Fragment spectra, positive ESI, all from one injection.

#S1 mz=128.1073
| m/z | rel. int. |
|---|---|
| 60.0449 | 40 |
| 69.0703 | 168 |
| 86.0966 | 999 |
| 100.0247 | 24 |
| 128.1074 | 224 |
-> Ion formula C7H14NO+; adduct and structure open. Retention time: 2.8 min.
Possible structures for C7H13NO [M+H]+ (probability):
  N-pent-4-enylacetamide, C=CCCCNC(C)=O, p=0.30
  N-[(E)-pent-2-en-2-yl]acetamide, CCC=C(C)NC(C)=O, p=0.03
  something else, p=0.67
Peak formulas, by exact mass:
  m/z 60.0449 C2H6NO+ (C5H8 lost)
  m/z 69.0703 C5H9+ (C2H5NO lost)
  m/z 86.0966 C5H12N+ (C2H2O lost)
  m/z 128.1074 C7H14NO+ precursor

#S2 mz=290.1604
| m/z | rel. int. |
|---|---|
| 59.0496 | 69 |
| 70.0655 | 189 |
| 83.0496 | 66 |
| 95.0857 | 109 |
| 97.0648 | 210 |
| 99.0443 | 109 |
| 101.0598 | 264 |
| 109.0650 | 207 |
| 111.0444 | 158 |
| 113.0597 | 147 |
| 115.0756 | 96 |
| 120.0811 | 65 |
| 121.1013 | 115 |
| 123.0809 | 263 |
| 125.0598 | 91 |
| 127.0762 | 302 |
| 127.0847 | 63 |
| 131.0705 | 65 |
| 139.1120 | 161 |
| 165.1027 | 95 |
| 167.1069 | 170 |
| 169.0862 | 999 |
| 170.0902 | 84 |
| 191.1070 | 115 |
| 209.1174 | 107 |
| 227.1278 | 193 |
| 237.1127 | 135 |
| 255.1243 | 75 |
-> Likely formula C13H20O6 ([M+NH4]+, ion C13H24NO6+). Retention time: 2.8 min.
Peak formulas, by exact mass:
  m/z 59.0496 C3H7O+
  m/z 83.0496 C5H7O+
  m/z 95.0857 C7H11+ (C6H13NO6 lost)
  m/z 97.0648 C6H9O+ (C7H15NO5 lost)
  m/z 99.0443 C5H7O2+ (C8H17NO4 lost)
  m/z 101.0598 C5H9O2+ (C8H15NO4 lost)
  m/z 109.0650 C7H9O+ (C6H15NO5 lost)
  m/z 111.0444 C6H7O2+ (C7H17NO4 lost)
  m/z 113.0597 C6H9O2+ (C7H15NO4 lost)
  m/z 115.0756 C6H11O2+ (C7H13NO4 lost)
  m/z 121.1013 C9H13+ (C4H11NO6 lost)
  m/z 123.0809 C8H11O+ (C5H13NO5 lost)
  m/z 125.0598 C7H9O2+ (C6H15NO4 lost)
  m/z 127.0762 C7H11O2+ (C6H13NO4 lost)
  m/z 131.0705 C6H11O3+ (C7H13NO3 lost)
  m/z 139.1120 C9H15O+ (C4H9NO5 lost)
  m/z 167.1069 C10H15O2+ (C3H9NO4 lost)
  m/z 169.0862 C9H13O3+ (C4H11NO3 lost)
  m/z 191.1070 C12H15O2+ (CH9NO4 lost)
  m/z 209.1174 C12H17O3+ (CH7NO3 lost)
  m/z 227.1278 C12H19O4+ (CH5NO2 lost)
  m/z 237.1127 C13H17O4+ (2 H2O + NH3 lost)

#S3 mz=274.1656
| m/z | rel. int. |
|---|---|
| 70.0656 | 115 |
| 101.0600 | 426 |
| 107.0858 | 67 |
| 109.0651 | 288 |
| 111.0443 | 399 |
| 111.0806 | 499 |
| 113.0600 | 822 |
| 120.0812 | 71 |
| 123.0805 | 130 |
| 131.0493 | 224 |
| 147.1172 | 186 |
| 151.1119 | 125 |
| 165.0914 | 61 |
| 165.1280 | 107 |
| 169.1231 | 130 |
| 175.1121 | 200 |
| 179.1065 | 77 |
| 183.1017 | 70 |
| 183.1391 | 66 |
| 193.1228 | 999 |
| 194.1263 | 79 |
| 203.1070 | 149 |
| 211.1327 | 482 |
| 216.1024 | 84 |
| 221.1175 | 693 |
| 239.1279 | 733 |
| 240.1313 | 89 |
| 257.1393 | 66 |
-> Ion formula C13H24NO5+; adduct and structure open. Retention time: 2.8 min.
Peak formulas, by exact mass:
  m/z 101.0600 C5H9O2+ (C8H15NO3 lost)
  m/z 107.0858 C8H11+ (C5H13NO5 lost)
  m/z 109.0651 C7H9O+ (C6H15NO4 lost)
  m/z 111.0443 C6H7O2+ (C7H17NO3 lost)
  m/z 111.0806 C7H11O+ (C6H13NO4 lost)
  m/z 113.0600 C6H9O2+ (C7H15NO3 lost)
  m/z 123.0805 C8H11O+ (C5H13NO4 lost)
  m/z 131.0493 C9H7O+ (C4H17NO4 lost)
  m/z 147.1172 C11H15+ (C2H9NO5 lost)
  m/z 151.1119 C10H15O+ (C3H9NO4 lost)
  m/z 165.0914 C10H13O2+ (C3H11NO3 lost)
  m/z 165.1280 C11H17O+ (C2H7NO4 lost)
  m/z 169.1231 C10H17O2+ (C3H7NO3 lost)
  m/z 175.1121 C12H15O+ (CH9NO4 lost)
  m/z 179.1065 C11H15O2+ (C2H9NO3 lost)
  m/z 183.1017 C10H15O3+ (C3H9NO2 lost)
  m/z 183.1391 C11H19O2+ (C2H5NO3 lost)
  m/z 193.1228 C12H17O2+ (CH7NO3 lost)
  m/z 203.1070 C13H15O2+ (H9NO3 lost)
  m/z 211.1327 C12H19O3+ (CH5NO2 lost)
  m/z 221.1175 C13H17O3+ (2 H2O + NH3 lost)
  m/z 239.1279 C13H19O4+ (H2O + NH3 lost)
  m/z 257.1393 C13H21O5+ (NH3 lost)

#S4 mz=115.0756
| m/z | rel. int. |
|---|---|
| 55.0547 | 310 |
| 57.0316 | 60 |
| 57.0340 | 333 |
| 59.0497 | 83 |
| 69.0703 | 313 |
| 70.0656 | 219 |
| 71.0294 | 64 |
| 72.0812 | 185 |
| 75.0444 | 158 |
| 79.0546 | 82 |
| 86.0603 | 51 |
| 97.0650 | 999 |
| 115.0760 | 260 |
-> Formula only (level 4): ion C6H11O2+; adduct uncertain. Retention time: 2.8 min.
Peak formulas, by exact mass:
  m/z 55.0547 C4H7+ (C2H4O2 lost)
  m/z 57.0340 C3H5O+ (C3H6O lost)
  m/z 59.0497 C3H7O+ (C3H4O lost)
  m/z 69.0703 C5H9+ (CH2O2 lost)
  m/z 75.0444 C3H7O2+ (C3H4 lost)
  m/z 79.0546 C6H7+ (2 H2O lost)
  m/z 97.0650 C6H9O+ (H2O lost)
  m/z 115.0760 C6H11O2+ precursor

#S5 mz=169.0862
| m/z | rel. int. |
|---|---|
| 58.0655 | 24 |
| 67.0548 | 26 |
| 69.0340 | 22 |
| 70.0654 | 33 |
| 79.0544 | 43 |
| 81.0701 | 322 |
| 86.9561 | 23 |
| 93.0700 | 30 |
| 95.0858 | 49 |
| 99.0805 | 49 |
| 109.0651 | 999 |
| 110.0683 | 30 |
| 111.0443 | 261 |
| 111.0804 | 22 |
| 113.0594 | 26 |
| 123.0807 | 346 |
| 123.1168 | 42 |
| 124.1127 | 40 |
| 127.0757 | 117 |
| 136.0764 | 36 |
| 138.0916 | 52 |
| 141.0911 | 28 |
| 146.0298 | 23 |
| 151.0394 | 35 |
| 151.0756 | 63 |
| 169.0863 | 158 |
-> Ion formula C9H13O3+; adduct and structure open. Retention time: 2.8 min.
Peak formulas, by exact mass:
  m/z 79.0544 C6H7+ (C3H6O3 lost)
  m/z 81.0701 C6H9+ (C3H4O3 lost)
  m/z 95.0858 C7H11+ (C2H2O3 lost)
  m/z 99.0805 C6H11O+ (C3H2O2 lost)
  m/z 109.0651 C7H9O+ (C2H4O2 lost)
  m/z 111.0443 C6H7O2+ (C3H6O lost)
  m/z 123.0807 C8H11O+ (CH2O2 lost)
  m/z 127.0757 C7H11O2+ (C2H2O lost)
  m/z 151.0756 C9H11O2+ (H2O lost)
  m/z 169.0863 C9H13O3+ precursor

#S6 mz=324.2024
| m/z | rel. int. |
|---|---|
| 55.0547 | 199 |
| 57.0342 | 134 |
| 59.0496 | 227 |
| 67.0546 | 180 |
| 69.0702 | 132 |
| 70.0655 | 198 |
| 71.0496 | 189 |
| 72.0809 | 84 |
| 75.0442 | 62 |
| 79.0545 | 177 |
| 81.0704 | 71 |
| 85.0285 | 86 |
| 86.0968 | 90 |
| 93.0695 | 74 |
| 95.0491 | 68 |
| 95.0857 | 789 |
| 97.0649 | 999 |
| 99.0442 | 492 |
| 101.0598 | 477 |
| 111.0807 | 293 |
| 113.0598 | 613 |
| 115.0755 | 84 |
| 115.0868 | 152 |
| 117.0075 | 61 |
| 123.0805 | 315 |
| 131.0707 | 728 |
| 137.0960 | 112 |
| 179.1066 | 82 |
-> Likely formula C14H26O7 ([M+NH4]+, ion C14H30NO7+). Retention time: 2.8 min.
Peak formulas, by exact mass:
  m/z 55.0547 C4H7+
  m/z 57.0342 C3H5O+
  m/z 59.0496 C3H7O+
  m/z 67.0546 C5H7+
  m/z 69.0702 C5H9+
  m/z 71.0496 C4H7O+
  m/z 75.0442 C3H7O2+
  m/z 79.0545 C6H7+
  m/z 81.0704 C6H9+
  m/z 85.0285 C4H5O2+
  m/z 93.0695 C7H9+
  m/z 95.0491 C6H7O+
  m/z 95.0857 C7H11+
  m/z 97.0649 C6H9O+
  m/z 99.0442 C5H7O2+
  m/z 101.0598 C5H9O2+
  m/z 111.0807 C7H11O+
  m/z 113.0598 C6H9O2+
  m/z 115.0755 C6H11O2+
  m/z 123.0805 C8H11O+
  m/z 131.0707 C6H11O3+ (C8H19NO4 lost)
  m/z 137.0960 C9H13O+ (C5H17NO6 lost)
  m/z 179.1066 C11H15O2+ (C3H15NO5 lost)

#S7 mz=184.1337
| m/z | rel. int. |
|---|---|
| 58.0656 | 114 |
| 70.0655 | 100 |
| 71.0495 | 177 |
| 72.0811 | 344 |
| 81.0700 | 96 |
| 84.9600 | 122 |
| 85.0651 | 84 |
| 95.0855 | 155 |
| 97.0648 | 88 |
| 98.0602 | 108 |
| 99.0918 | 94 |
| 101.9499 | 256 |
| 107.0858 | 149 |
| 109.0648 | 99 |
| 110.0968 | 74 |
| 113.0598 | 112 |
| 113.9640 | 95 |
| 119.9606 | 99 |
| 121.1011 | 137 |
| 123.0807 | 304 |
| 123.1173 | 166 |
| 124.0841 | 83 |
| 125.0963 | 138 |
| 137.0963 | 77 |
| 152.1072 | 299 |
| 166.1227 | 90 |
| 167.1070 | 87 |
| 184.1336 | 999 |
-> Ion formula C10H18NO2+; adduct and structure open. Retention time: 2.9 min.
Peak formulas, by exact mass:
  m/z 58.0656 C3H8N+ (C7H10O2 lost)
  m/z 70.0655 C4H8N+ (C6H10O2 lost)
  m/z 71.0495 C4H7O+ (C6H11NO lost)
  m/z 72.0811 C4H10N+ (C6H8O2 lost)
  m/z 81.0700 C6H9+ (C4H9NO2 lost)
  m/z 85.0651 C5H9O+ (C5H9NO lost)
  m/z 95.0855 C7H11+ (C3H7NO2 lost)
  m/z 97.0648 C6H9O+ (C4H9NO lost)
  m/z 98.0602 C5H8NO+ (C5H10O lost)
  m/z 107.0858 C8H11+ (C2H7NO2 lost)
  m/z 109.0648 C7H9O+ (C3H9NO lost)
  m/z 110.0968 C7H12N+ (C3H6O2 lost)
  m/z 113.0598 C6H9O2+ (C4H9N lost)
  m/z 121.1011 C9H13+ (CH5NO2 lost)
  m/z 123.0807 C8H11O+ (C2H7NO lost)
  m/z 123.1173 C9H15+ (CH3NO2 lost)
  m/z 125.0963 C8H13O+ (C2H5NO lost)
  m/z 137.0963 C9H13O+ (CH5NO lost)
  m/z 152.1072 C9H14NO+ (CH4O lost)
  m/z 166.1227 C10H16NO+ (H2O lost)
  m/z 167.1070 C10H15O2+ (NH3 lost)
  m/z 184.1336 C10H18NO2+ precursor

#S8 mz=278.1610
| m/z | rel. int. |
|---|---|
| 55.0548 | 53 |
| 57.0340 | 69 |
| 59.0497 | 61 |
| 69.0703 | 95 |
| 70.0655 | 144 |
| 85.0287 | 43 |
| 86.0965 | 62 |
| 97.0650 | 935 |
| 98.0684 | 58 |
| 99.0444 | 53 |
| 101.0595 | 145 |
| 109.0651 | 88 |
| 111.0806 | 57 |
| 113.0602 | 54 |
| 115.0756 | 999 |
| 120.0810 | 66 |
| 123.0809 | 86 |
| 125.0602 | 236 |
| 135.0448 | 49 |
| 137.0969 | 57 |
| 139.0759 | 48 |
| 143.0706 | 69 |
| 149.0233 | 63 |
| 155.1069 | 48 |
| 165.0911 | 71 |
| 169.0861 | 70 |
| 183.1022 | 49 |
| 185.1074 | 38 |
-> Likely formula C12H20O6 ([M+NH4]+, ion C12H24NO6+). Retention time: 2.9 min.
Peak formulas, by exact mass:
  m/z 55.0548 C4H7+
  m/z 57.0340 C3H5O+
  m/z 59.0497 C3H7O+
  m/z 69.0703 C5H9+
  m/z 85.0287 C4H5O2+ (C8H19NO4 lost)
  m/z 97.0650 C6H9O+ (C6H15NO5 lost)
  m/z 99.0444 C5H7O2+ (C7H17NO4 lost)
  m/z 101.0595 C5H9O2+ (C7H15NO4 lost)
  m/z 109.0651 C7H9O+ (C5H15NO5 lost)
  m/z 111.0806 C7H11O+ (C5H13NO5 lost)
  m/z 113.0602 C6H9O2+ (C6H15NO4 lost)
  m/z 115.0756 C6H11O2+ (C6H13NO4 lost)
  m/z 123.0809 C8H11O+ (C4H13NO5 lost)
  m/z 125.0602 C7H9O2+ (C5H15NO4 lost)
  m/z 135.0448 C8H7O2+ (C4H17NO4 lost)
  m/z 137.0969 C9H13O+ (C3H11NO5 lost)
  m/z 139.0759 C8H11O2+ (C4H13NO4 lost)
  m/z 143.0706 C7H11O3+ (C5H13NO3 lost)
  m/z 149.0233 C8H5O3+ (C4H19NO3 lost)
  m/z 155.1069 C9H15O2+ (C3H9NO4 lost)
  m/z 165.0911 C10H13O2+ (C2H11NO4 lost)
  m/z 169.0861 C9H13O3+ (C3H11NO3 lost)
  m/z 183.1022 C10H15O3+ (C2H9NO3 lost)

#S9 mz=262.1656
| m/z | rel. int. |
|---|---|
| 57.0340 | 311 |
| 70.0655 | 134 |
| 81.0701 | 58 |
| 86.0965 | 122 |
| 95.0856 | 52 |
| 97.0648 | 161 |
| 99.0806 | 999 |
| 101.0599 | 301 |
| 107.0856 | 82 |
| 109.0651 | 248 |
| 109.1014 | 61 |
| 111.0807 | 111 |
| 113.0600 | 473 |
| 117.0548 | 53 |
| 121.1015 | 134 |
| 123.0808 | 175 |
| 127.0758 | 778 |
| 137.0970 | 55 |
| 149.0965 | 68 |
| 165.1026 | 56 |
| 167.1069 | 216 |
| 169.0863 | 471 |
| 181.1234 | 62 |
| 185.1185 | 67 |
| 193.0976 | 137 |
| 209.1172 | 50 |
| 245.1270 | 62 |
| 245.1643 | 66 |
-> Likely formula C12H20O5 ([M+NH4]+, ion C12H24NO5+). Retention time: 2.9 min.
Peak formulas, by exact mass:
  m/z 57.0340 C3H5O+
  m/z 81.0701 C6H9+ (C6H15NO5 lost)
  m/z 95.0856 C7H11+ (C5H13NO5 lost)
  m/z 97.0648 C6H9O+ (C6H15NO4 lost)
  m/z 99.0806 C6H11O+ (C6H13NO4 lost)
  m/z 101.0599 C5H9O2+ (C7H15NO3 lost)
  m/z 107.0856 C8H11+ (C4H13NO5 lost)
  m/z 109.0651 C7H9O+ (C5H15NO4 lost)
  m/z 109.1014 C8H13+ (C4H11NO5 lost)
  m/z 111.0807 C7H11O+ (C5H13NO4 lost)
  m/z 113.0600 C6H9O2+ (C6H15NO3 lost)
  m/z 117.0548 C5H9O3+ (C7H15NO2 lost)
  m/z 121.1015 C9H13+ (C3H11NO5 lost)
  m/z 123.0808 C8H11O+ (C4H13NO4 lost)
  m/z 127.0758 C7H11O2+ (C5H13NO3 lost)
  m/z 137.0970 C9H13O+ (C3H11NO4 lost)
  m/z 149.0965 C10H13O+ (C2H11NO4 lost)
  m/z 167.1069 C10H15O2+ (C2H9NO3 lost)
  m/z 169.0863 C9H13O3+ (C3H11NO2 lost)
  m/z 181.1234 C11H17O2+ (CH7NO3 lost)
  m/z 185.1185 C10H17O3+ (C2H7NO2 lost)
  m/z 209.1172 C12H17O3+ (2 H2O + NH3 lost)

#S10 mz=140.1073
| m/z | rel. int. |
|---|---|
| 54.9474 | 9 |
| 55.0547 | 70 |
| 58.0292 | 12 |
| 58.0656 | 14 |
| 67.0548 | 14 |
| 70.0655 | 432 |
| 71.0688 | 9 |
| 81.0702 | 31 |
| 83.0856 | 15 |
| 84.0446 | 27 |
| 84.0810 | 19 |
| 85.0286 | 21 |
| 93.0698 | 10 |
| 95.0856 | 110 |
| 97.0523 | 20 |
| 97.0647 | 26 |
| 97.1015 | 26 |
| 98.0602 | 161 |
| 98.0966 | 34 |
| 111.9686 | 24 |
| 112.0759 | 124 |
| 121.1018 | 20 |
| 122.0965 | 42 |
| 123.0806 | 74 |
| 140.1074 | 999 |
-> Ion formula C8H14NO+; adduct and structure open. Retention time: 2.9 min.
Peak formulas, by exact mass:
  m/z 55.0547 C4H7+ (C4H7NO lost)
  m/z 70.0655 C4H8N+ (C4H6O lost)
  m/z 81.0702 C6H9+ (C2H5NO lost)
  m/z 84.0446 C4H6NO+ (C4H8 lost)
  m/z 84.0810 C5H10N+ (C3H4O lost)
  m/z 95.0856 C7H11+ (CH3NO lost)
  m/z 97.0647 C6H9O+ (C2H5N lost)
  m/z 97.1015 C7H13+ (HNCO lost)
  m/z 98.0602 C5H8NO+ (C3H6 lost)
  m/z 98.0966 C6H12N+ (C2H2O lost)
  m/z 112.0759 C6H10NO+ (C2H4 lost)
  m/z 122.0965 C8H12N+ (H2O lost)
  m/z 123.0806 C8H11O+ (NH3 lost)
  m/z 140.1074 C8H14NO+ precursor

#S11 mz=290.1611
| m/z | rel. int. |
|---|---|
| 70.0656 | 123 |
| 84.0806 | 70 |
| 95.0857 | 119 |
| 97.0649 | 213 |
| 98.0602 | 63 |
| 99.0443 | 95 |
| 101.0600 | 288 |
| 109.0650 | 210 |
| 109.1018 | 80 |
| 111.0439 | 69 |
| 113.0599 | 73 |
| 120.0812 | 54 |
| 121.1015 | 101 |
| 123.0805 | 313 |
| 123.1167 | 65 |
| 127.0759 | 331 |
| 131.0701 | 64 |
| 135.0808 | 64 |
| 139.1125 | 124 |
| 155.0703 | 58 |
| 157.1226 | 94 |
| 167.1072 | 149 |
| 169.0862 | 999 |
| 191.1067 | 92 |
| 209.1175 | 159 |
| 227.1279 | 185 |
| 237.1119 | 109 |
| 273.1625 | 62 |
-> Likely formula C13H20O6 ([M+NH4]+, ion C13H24NO6+). Retention time: 2.9 min.
Peak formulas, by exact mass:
  m/z 95.0857 C7H11+ (C6H13NO6 lost)
  m/z 97.0649 C6H9O+ (C7H15NO5 lost)
  m/z 99.0443 C5H7O2+ (C8H17NO4 lost)
  m/z 101.0600 C5H9O2+ (C8H15NO4 lost)
  m/z 109.0650 C7H9O+ (C6H15NO5 lost)
  m/z 109.1018 C8H13+ (C5H11NO6 lost)
  m/z 111.0439 C6H7O2+ (C7H17NO4 lost)
  m/z 113.0599 C6H9O2+ (C7H15NO4 lost)
  m/z 121.1015 C9H13+ (C4H11NO6 lost)
  m/z 123.0805 C8H11O+ (C5H13NO5 lost)
  m/z 123.1167 C9H15+ (C4H9NO6 lost)
  m/z 127.0759 C7H11O2+ (C6H13NO4 lost)
  m/z 131.0701 C6H11O3+ (C7H13NO3 lost)
  m/z 135.0808 C9H11O+ (C4H13NO5 lost)
  m/z 139.1125 C9H15O+ (C4H9NO5 lost)
  m/z 155.0703 C8H11O3+ (C5H13NO3 lost)
  m/z 157.1226 C9H17O2+ (C4H7NO4 lost)
  m/z 167.1072 C10H15O2+ (C3H9NO4 lost)
  m/z 169.0862 C9H13O3+ (C4H11NO3 lost)
  m/z 191.1067 C12H15O2+ (CH9NO4 lost)
  m/z 209.1175 C12H17O3+ (CH7NO3 lost)
  m/z 227.1279 C12H19O4+ (CH5NO2 lost)
  m/z 237.1119 C13H17O4+ (2 H2O + NH3 lost)

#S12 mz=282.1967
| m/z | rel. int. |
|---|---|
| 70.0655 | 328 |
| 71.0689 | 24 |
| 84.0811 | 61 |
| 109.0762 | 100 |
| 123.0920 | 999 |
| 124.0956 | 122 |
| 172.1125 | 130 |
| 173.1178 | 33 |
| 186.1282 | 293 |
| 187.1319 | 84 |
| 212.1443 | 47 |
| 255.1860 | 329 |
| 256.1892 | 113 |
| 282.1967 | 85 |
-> Ion formula C18H24N3+; adduct and structure open. Retention time: 2.9 min.
Peak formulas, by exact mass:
  m/z 70.0655 C4H8N+
  m/z 84.0811 C5H10N+ (C13H14N2 lost)
  m/z 109.0762 C6H9N2+ (C12H15N lost)
  m/z 123.0920 C7H11N2+ (C11H13N lost)
  m/z 172.1125 C12H14N+ (C6H10N2 lost)
  m/z 186.1282 C13H16N+ (C5H8N2 lost)
  m/z 212.1443 C15H18N+ (C3H6N2 lost)
  m/z 255.1860 C17H23N2+ (HCN lost)
  m/z 282.1967 C18H24N3+ precursor

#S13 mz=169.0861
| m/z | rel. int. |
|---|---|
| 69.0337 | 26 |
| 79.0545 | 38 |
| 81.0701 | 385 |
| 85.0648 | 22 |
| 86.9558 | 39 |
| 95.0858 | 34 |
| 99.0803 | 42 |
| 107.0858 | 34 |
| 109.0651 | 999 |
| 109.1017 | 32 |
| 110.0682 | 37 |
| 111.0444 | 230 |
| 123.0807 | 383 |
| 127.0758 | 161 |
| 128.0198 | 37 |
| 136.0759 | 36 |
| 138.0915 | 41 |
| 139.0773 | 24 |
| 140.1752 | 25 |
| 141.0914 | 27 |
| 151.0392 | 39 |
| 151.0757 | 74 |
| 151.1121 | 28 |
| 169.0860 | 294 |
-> Ion formula C9H13O3+; adduct and structure open. Retention time: 2.9 min.
Peak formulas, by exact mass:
  m/z 81.0701 C6H9+ (C3H4O3 lost)
  m/z 99.0803 C6H11O+ (C3H2O2 lost)
  m/z 109.0651 C7H9O+ (C2H4O2 lost)
  m/z 111.0444 C6H7O2+ (C3H6O lost)
  m/z 123.0807 C8H11O+ (CH2O2 lost)
  m/z 127.0758 C7H11O2+ (C2H2O lost)
  m/z 151.0757 C9H11O2+ (H2O lost)
  m/z 169.0860 C9H13O3+ precursor

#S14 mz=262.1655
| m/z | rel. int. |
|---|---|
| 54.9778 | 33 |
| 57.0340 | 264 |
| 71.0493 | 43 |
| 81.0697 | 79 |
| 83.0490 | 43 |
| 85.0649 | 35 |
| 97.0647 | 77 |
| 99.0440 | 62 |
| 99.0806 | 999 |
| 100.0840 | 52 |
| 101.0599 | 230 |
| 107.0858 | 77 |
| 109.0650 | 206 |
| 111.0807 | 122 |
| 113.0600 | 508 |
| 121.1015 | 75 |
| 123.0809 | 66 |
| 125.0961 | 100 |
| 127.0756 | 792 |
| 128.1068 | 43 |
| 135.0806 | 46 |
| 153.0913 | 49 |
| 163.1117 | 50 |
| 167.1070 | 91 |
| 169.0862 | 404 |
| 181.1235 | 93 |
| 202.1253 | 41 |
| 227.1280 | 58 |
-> Likely formula C12H20O5 ([M+NH4]+, ion C12H24NO5+). Retention time: 3.0 min.
Peak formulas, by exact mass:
  m/z 57.0340 C3H5O+
  m/z 71.0493 C4H7O+ (C8H17NO4 lost)
  m/z 81.0697 C6H9+ (C6H15NO5 lost)
  m/z 83.0490 C5H7O+ (C7H17NO4 lost)
  m/z 97.0647 C6H9O+ (C6H15NO4 lost)
  m/z 99.0440 C5H7O2+ (C7H17NO3 lost)
  m/z 99.0806 C6H11O+ (C6H13NO4 lost)
  m/z 101.0599 C5H9O2+ (C7H15NO3 lost)
  m/z 107.0858 C8H11+ (C4H13NO5 lost)
  m/z 109.0650 C7H9O+ (C5H15NO4 lost)
  m/z 111.0807 C7H11O+ (C5H13NO4 lost)
  m/z 113.0600 C6H9O2+ (C6H15NO3 lost)
  m/z 121.1015 C9H13+ (C3H11NO5 lost)
  m/z 123.0809 C8H11O+ (C4H13NO4 lost)
  m/z 125.0961 C8H13O+ (C4H11NO4 lost)
  m/z 127.0756 C7H11O2+ (C5H13NO3 lost)
  m/z 135.0806 C9H11O+ (C3H13NO4 lost)
  m/z 153.0913 C9H13O2+ (C3H11NO3 lost)
  m/z 163.1117 C11H15O+ (CH9NO4 lost)
  m/z 167.1070 C10H15O2+ (C2H9NO3 lost)
  m/z 169.0862 C9H13O3+ (C3H11NO2 lost)
  m/z 181.1235 C11H17O2+ (CH7NO3 lost)
  m/z 227.1280 C12H19O4+ (H2O + NH3 lost)

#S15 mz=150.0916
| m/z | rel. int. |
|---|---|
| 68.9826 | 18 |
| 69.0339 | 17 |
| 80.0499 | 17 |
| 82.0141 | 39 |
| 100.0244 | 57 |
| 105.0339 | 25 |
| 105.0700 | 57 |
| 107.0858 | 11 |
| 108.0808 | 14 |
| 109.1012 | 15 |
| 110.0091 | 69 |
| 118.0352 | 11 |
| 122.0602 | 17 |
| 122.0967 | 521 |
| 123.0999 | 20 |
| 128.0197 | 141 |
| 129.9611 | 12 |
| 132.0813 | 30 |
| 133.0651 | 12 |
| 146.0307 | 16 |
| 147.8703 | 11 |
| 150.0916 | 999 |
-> Ion formula C9H12NO+; adduct and structure open. Retention time: 3.0 min.
Peak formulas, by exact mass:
  m/z 105.0339 C7H5O+ (C2H7N lost)
  m/z 105.0700 C8H9+ (CH3NO lost)
  m/z 122.0967 C8H12N+ (CO lost)
  m/z 132.0813 C9H10N+ (H2O lost)
  m/z 150.0916 C9H12NO+ precursor

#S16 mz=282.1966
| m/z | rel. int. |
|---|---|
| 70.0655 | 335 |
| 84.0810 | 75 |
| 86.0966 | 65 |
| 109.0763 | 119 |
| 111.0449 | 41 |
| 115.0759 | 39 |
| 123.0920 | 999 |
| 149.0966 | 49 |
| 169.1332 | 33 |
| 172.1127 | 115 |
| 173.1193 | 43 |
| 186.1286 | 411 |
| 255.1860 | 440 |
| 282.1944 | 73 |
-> Ion formula C18H24N3+; adduct and structure open. Retention time: 3.0 min.
Peak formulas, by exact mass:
  m/z 70.0655 C4H8N+
  m/z 84.0810 C5H10N+ (C13H14N2 lost)
  m/z 86.0966 C5H12N+ (C13H12N2 lost)
  m/z 109.0763 C6H9N2+ (C12H15N lost)
  m/z 123.0920 C7H11N2+ (C11H13N lost)
  m/z 172.1127 C12H14N+ (C6H10N2 lost)
  m/z 186.1286 C13H16N+ (C5H8N2 lost)
  m/z 255.1860 C17H23N2+ (HCN lost)
  m/z 282.1944 C18H24N3+ precursor

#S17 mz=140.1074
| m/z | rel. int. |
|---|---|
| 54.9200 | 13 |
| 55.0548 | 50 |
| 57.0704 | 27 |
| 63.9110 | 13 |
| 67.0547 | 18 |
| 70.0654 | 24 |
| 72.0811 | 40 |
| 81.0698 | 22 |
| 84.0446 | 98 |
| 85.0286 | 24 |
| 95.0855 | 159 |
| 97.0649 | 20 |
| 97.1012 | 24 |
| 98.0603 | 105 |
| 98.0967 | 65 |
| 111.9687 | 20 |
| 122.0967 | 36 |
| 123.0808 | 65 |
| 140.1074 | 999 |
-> Ion formula C8H14NO+; adduct and structure open. Retention time: 3.0 min.
Peak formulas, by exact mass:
  m/z 55.0548 C4H7+ (C4H7NO lost)
  m/z 57.0704 C4H9+ (C4H5NO lost)
  m/z 67.0547 C5H7+ (C3H7NO lost)
  m/z 70.0654 C4H8N+ (C4H6O lost)
  m/z 72.0811 C4H10N+ (C4H4O lost)
  m/z 81.0698 C6H9+ (C2H5NO lost)
  m/z 84.0446 C4H6NO+ (C4H8 lost)
  m/z 95.0855 C7H11+ (CH3NO lost)
  m/z 97.0649 C6H9O+ (C2H5N lost)
  m/z 97.1012 C7H13+ (HNCO lost)
  m/z 98.0603 C5H8NO+ (C3H6 lost)
  m/z 98.0967 C6H12N+ (C2H2O lost)
  m/z 122.0967 C8H12N+ (H2O lost)
  m/z 123.0808 C8H11O+ (NH3 lost)
  m/z 140.1074 C8H14NO+ precursor

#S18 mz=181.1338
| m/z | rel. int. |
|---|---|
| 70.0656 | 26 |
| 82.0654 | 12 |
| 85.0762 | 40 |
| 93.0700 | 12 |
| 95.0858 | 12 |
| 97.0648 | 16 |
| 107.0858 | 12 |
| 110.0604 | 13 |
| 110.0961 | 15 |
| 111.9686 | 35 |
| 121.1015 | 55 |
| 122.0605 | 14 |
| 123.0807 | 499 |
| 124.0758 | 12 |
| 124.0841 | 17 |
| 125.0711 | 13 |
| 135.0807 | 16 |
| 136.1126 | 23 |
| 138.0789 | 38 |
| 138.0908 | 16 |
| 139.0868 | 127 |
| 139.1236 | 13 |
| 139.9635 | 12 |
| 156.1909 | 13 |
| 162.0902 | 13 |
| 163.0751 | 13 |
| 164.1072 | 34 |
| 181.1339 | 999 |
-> Ion formula C10H17N2O+; adduct and structure open. Retention time: 3.0 min.
Peak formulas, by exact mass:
  m/z 70.0656 C4H8N+ (C6H9NO lost)
  m/z 85.0762 C4H9N2+ (C6H8O lost)
  m/z 121.1015 C9H13+ (CH4N2O lost)
  m/z 123.0807 C8H11O+ (C2H6N2 lost)
  m/z 136.1126 C9H14N+ (CH3NO lost)
  m/z 139.0868 C7H11N2O+ (C3H6 lost)
  m/z 164.1072 C10H14NO+ (NH3 lost)
  m/z 181.1339 C10H17N2O+ precursor

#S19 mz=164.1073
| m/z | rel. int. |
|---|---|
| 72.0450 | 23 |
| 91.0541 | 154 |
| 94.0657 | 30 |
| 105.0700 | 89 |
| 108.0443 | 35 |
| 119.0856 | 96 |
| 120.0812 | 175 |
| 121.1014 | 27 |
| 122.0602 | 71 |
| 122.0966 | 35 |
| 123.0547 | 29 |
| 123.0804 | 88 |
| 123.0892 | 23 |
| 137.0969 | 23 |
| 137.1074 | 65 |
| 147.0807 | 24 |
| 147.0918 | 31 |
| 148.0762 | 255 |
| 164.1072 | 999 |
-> Ion formula C10H14NO+; adduct and structure open. Retention time: 3.0 min.
Peak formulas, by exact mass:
  m/z 72.0450 C3H6NO+ (C7H8 lost)
  m/z 91.0541 C7H7+ (C3H7NO lost)
  m/z 94.0657 C6H8N+ (C4H6O lost)
  m/z 105.0700 C8H9+ (C2H5NO lost)
  m/z 108.0443 C6H6NO+ (C4H8 lost)
  m/z 119.0856 C9H11+ (CH3NO lost)
  m/z 120.0812 C8H10N+ (C2H4O lost)
  m/z 121.1014 C9H13+ (HNCO lost)
  m/z 122.0602 C7H8NO+ (C3H6 lost)
  m/z 122.0966 C8H12N+ (C2H2O lost)
  m/z 123.0804 C8H11O+ (C2H3N lost)
  m/z 137.0969 C9H13O+ (HCN lost)
  m/z 147.0807 C10H11O+ (NH3 lost)
  m/z 148.0762 C9H10NO+ (CH4 lost)
  m/z 164.1072 C10H14NO+ precursor

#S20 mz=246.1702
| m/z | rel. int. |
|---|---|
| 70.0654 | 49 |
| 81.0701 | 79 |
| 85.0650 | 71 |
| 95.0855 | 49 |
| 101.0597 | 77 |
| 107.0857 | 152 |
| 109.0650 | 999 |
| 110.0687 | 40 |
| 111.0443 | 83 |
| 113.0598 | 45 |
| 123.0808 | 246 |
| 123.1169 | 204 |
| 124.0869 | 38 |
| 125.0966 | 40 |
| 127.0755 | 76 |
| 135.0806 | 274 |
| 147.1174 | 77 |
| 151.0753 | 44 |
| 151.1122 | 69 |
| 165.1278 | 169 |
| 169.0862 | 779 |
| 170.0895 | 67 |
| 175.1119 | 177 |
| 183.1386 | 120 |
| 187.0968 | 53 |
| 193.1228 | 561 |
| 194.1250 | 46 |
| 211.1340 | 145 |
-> Ion formula C12H24NO4+; adduct and structure open. Retention time: 3.0 min.
Peak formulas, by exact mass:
  m/z 81.0701 C6H9+ (C6H15NO4 lost)
  m/z 85.0650 C5H9O+ (C7H15NO3 lost)
  m/z 95.0855 C7H11+ (C5H13NO4 lost)
  m/z 101.0597 C5H9O2+ (C7H15NO2 lost)
  m/z 107.0857 C8H11+ (C4H13NO4 lost)
  m/z 109.0650 C7H9O+ (C5H15NO3 lost)
  m/z 111.0443 C6H7O2+ (C6H17NO2 lost)
  m/z 113.0598 C6H9O2+ (C6H15NO2 lost)
  m/z 123.0808 C8H11O+ (C4H13NO3 lost)
  m/z 123.1169 C9H15+ (C3H9NO4 lost)
  m/z 125.0966 C8H13O+ (C4H11NO3 lost)
  m/z 127.0755 C7H11O2+ (C5H13NO2 lost)
  m/z 135.0806 C9H11O+ (C3H13NO3 lost)
  m/z 147.1174 C11H15+ (CH9NO4 lost)
  m/z 151.0753 C9H11O2+ (C3H13NO2 lost)
  m/z 151.1122 C10H15O+ (C2H9NO3 lost)
  m/z 165.1278 C11H17O+ (CH7NO3 lost)
  m/z 169.0862 C9H13O3+ (C3H11NO lost)
  m/z 175.1119 C12H15O+ (H9NO3 lost)
  m/z 183.1386 C11H19O2+ (CH5NO2 lost)
  m/z 187.0968 C9H15O4+ (C3H9N lost)
  m/z 193.1228 C12H17O2+ (2 H2O + NH3 lost)
  m/z 211.1340 C12H19O3+ (H2O + NH3 lost)

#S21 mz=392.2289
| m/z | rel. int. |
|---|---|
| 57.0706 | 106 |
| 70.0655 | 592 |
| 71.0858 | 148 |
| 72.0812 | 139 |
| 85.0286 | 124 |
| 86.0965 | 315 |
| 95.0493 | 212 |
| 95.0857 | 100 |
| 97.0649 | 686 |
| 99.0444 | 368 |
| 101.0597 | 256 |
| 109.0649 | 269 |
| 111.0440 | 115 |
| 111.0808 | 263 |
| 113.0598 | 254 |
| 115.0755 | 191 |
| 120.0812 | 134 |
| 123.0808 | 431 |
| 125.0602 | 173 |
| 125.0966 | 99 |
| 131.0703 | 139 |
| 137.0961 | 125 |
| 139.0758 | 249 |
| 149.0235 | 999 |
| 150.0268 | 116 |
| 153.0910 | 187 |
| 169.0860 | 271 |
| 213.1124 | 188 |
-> Ion formula C18H34NO8+; adduct and structure open. Retention time: 3.0 min.
Peak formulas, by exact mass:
  m/z 57.0706 C4H9+
  m/z 71.0858 C5H11+
  m/z 85.0286 C4H5O2+
  m/z 95.0493 C6H7O+
  m/z 95.0857 C7H11+
  m/z 97.0649 C6H9O+
  m/z 99.0444 C5H7O2+
  m/z 101.0597 C5H9O2+
  m/z 109.0649 C7H9O+
  m/z 111.0440 C6H7O2+
  m/z 111.0808 C7H11O+
  m/z 113.0598 C6H9O2+
  m/z 115.0755 C6H11O2+
  m/z 123.0808 C8H11O+
  m/z 125.0602 C7H9O2+
  m/z 125.0966 C8H13O+
  m/z 131.0703 C6H11O3+
  m/z 137.0961 C9H13O+
  m/z 139.0758 C8H11O2+
  m/z 149.0235 C8H5O3+
  m/z 153.0910 C9H13O2+
  m/z 169.0860 C9H13O3+
  m/z 213.1124 C11H17O4+ (C7H17NO4 lost)

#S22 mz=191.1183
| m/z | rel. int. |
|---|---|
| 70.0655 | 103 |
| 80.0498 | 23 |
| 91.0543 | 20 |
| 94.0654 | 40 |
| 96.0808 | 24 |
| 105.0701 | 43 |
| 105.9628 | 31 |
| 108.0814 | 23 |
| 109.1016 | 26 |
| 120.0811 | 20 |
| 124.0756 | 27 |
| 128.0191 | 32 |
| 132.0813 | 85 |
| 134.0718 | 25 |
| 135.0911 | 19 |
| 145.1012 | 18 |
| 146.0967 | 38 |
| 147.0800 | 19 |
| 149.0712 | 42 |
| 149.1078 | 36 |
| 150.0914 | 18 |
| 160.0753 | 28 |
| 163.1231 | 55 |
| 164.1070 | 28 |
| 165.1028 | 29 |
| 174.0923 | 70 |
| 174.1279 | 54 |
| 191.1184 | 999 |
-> Ion formula C11H15N2O+; adduct and structure open. Retention time: 3.0 min.
Peak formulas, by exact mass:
  m/z 70.0655 C4H8N+ (C7H7NO lost)
  m/z 80.0498 C5H6N+ (C6H9NO lost)
  m/z 91.0543 C7H7+ (C4H8N2O lost)
  m/z 94.0654 C6H8N+ (C5H7NO lost)
  m/z 96.0808 C6H10N+ (C5H5NO lost)
  m/z 105.0701 C8H9+ (C3H6N2O lost)
  m/z 108.0814 C7H10N+ (C4H5NO lost)
  m/z 109.1016 C8H13+ (C3H2N2O lost)
  m/z 120.0811 C8H10N+ (C3H5NO lost)
  m/z 124.0756 C7H10NO+ (C4H5N lost)
  m/z 132.0813 C9H10N+ (C2H5NO lost)
  m/z 135.0911 C8H11N2+ (C3H4O lost)
  m/z 146.0967 C10H12N+ (CH3NO lost)
  m/z 147.0800 C10H11O+ (CH4N2 lost)
  m/z 149.0712 C8H9N2O+ (C3H6 lost)
  m/z 149.1078 C9H13N2+ (C2H2O lost)
  m/z 150.0914 C9H12NO+ (C2H3N lost)
  m/z 160.0753 C10H10NO+ (CH5N lost)
  m/z 163.1231 C10H15N2+ (CO lost)
  m/z 164.1070 C10H14NO+ (HCN lost)
  m/z 165.1028 C9H13N2O+ (C2H2 lost)
  m/z 174.0923 C11H12NO+ (NH3 lost)
  m/z 191.1184 C11H15N2O+ precursor

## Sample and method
Source: Homo sapiens
Mass spectrometer: Q Exactive
Material: tooth crown (enamel and dentin)
Method: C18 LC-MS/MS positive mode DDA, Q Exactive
Treatment: peroxymonosulfate bleaching
Title: phase 3 300 human teeth samples
MassIVE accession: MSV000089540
